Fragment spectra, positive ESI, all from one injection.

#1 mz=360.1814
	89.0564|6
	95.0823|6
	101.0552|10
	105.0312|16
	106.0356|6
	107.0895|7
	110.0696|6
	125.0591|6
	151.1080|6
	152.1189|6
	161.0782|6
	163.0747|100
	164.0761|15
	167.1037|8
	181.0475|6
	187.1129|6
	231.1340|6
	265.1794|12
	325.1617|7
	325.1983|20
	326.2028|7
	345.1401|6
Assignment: Composition C20H26NO5+; not identified further. Estimated probability 0.95. Elutes at 3.6 min.
Annotated peaks: m/z 125.0591 C7H9O2+; m/z 163.0747 C10H11O2+ loss of C10H15NO3

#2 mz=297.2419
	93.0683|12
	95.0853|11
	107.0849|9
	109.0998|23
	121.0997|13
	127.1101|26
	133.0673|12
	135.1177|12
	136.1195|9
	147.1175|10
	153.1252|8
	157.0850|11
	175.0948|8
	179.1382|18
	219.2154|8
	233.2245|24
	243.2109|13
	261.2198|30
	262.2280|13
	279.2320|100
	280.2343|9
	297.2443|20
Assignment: Composition C18H33O3+; not identified further. Estimated probability 1.00. Elutes at 5.0 min.
Annotated peaks: m/z 95.0853 C7H11+; m/z 107.0849 C8H11+ loss of C10H22O3; m/z 109.0998 C8H13+ loss of C10H20O3; m/z 121.0997 C9H13+ loss of C9H20O3; m/z 157.0850 C8H13O3+ loss of C10H20; m/z 233.2245 C17H29+ loss of CH2O2 + H2O; m/z 243.2109 C18H27+ loss of 3 H2O; m/z 261.2198 C18H29O+ loss of 2 H2O; m/z 262.2280 C18H30O+•; m/z 279.2320 C18H31O2+ loss of H2O; m/z 297.2443 C18H33O3+ precursor

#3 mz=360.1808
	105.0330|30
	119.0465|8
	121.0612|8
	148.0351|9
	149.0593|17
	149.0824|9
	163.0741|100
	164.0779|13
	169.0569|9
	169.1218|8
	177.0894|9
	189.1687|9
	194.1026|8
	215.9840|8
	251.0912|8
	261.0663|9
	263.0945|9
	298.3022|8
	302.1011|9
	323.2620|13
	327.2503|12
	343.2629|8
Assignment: Composition C20H26NO5+; not identified further. Estimated probability 0.91. Elutes at 5.8 min.
Annotated peaks: m/z 105.0330 C7H5O+; m/z 149.0593 C9H9O2+; m/z 163.0741 C10H11O2+ loss of C10H15NO3; m/z 169.1218 C10H17O2+ loss of C10H9NO3; m/z 177.0894 C11H13O2+ loss of C9H13NO3; m/z 194.1026 C7H16NO5+ loss of C13H10; m/z 251.0912 C13H15O5+ loss of C7H11N; m/z 302.1011 C16H16NO5+ loss of C4H10

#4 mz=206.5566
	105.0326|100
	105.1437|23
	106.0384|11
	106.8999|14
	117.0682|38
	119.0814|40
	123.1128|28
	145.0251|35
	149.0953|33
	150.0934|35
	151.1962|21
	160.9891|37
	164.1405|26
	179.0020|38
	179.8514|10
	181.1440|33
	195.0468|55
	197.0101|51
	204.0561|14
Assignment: No annotation. Elutes at 5.6 min.

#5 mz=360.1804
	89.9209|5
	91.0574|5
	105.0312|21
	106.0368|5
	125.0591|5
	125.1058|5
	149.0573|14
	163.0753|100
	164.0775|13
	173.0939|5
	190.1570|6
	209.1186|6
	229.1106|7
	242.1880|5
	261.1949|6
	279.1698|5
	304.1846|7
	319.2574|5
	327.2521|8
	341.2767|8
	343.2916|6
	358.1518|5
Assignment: Composition C20H26NO5+; not identified further. Likely class: Benzene and substituted derivatives. Estimated probability 0.94. Elutes at 5.9 min.
Annotated peaks: m/z 125.0591 C7H9O2+; m/z 163.0753 C10H11O2+ loss of C10H15NO3; m/z 242.1880 C17H24N+ loss of C3H2O5

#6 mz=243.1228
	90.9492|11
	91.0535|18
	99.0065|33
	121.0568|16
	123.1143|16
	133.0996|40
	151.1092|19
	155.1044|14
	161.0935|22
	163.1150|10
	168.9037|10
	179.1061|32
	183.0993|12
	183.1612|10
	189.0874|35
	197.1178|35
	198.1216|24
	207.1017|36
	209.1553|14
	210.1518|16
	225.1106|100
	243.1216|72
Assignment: Composition C12H19O5+; not identified further. Estimated probability 0.96. Elutes at 3.6 min.
Annotated peaks: m/z 91.0535 C7H7+ loss of C5H12O5; m/z 99.0065 C4H3O3+ loss of C8H16O2; m/z 133.0996 C10H13+ loss of C2H6O5; m/z 179.1061 C11H15O2+ loss of CH2O2 + H2O; m/z 207.1017 C12H15O3+ loss of 2 H2O; m/z 225.1106 C12H17O4+ loss of H2O; m/z 243.1216 C12H19O5+ precursor

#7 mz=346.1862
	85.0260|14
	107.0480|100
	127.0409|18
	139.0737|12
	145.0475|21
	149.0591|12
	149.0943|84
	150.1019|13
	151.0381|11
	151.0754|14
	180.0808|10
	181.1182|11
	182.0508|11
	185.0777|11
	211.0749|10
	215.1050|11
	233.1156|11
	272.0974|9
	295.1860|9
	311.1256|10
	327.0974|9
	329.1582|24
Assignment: C16H28NO7+; most likely C16H24O7 as [M+NH4]+. No structure assigned. Estimated probability 0.98. Elutes at 2.6 min.
Annotated peaks: m/z 107.0480 C7H7O+; m/z 149.0591 C9H9O2+ loss of C7H19NO5; m/z 151.0381 C8H7O3+ loss of C8H21NO4; m/z 151.0754 C9H11O2+ loss of C7H17NO5; m/z 180.0808 C13H10N+ loss of C3H18O7; m/z 215.1050 C14H15O2+ loss of C2H13NO5; m/z 233.1156 C14H17O3+ loss of C2H11NO4; m/z 329.1582 C16H25O7+ loss of NH3
Possible structures for C16H24O7 [M+NH4]+ (probability): Rhododendrin, CC(CCc1ccc(O)cc1)OC1OC(CO)C(O)C(O)C1O, p=0.31; CC(O)CCc1ccc(OC2OC(CO)C(O)C(O)C2O)cc1, p=0.21; CC(CCc1ccc(O)cc1)OC1C(CO)OC(O)C(O)C1O, p=0.05; CC(CCc1ccc(O)cc1)OCC1OC(O)C(O)C(O)C1O, p=0.04; CC(CCc1ccc(O)cc1)OC1C(O)OC(CO)C(O)C1O, p=0.03; something else, p=0.36

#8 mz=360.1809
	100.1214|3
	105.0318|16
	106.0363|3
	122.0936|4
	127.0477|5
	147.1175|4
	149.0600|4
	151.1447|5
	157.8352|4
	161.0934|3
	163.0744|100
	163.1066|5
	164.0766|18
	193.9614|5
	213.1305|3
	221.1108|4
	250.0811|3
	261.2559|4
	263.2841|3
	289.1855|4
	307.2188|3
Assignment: Composition C20H26NO5+; not identified further. Likely class: Benzene and substituted derivatives. Estimated probability 0.99. Elutes at 8.5 min.
Annotated peaks: m/z 163.0744 C10H11O2+ loss of C10H15NO3

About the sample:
Species: Homo sapiens
MS platform: maXis
Preparation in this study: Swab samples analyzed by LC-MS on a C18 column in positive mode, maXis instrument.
Run details: method: C18 column, positive mode, maXis; material: skin swab, eye
Project: Surferbiome London
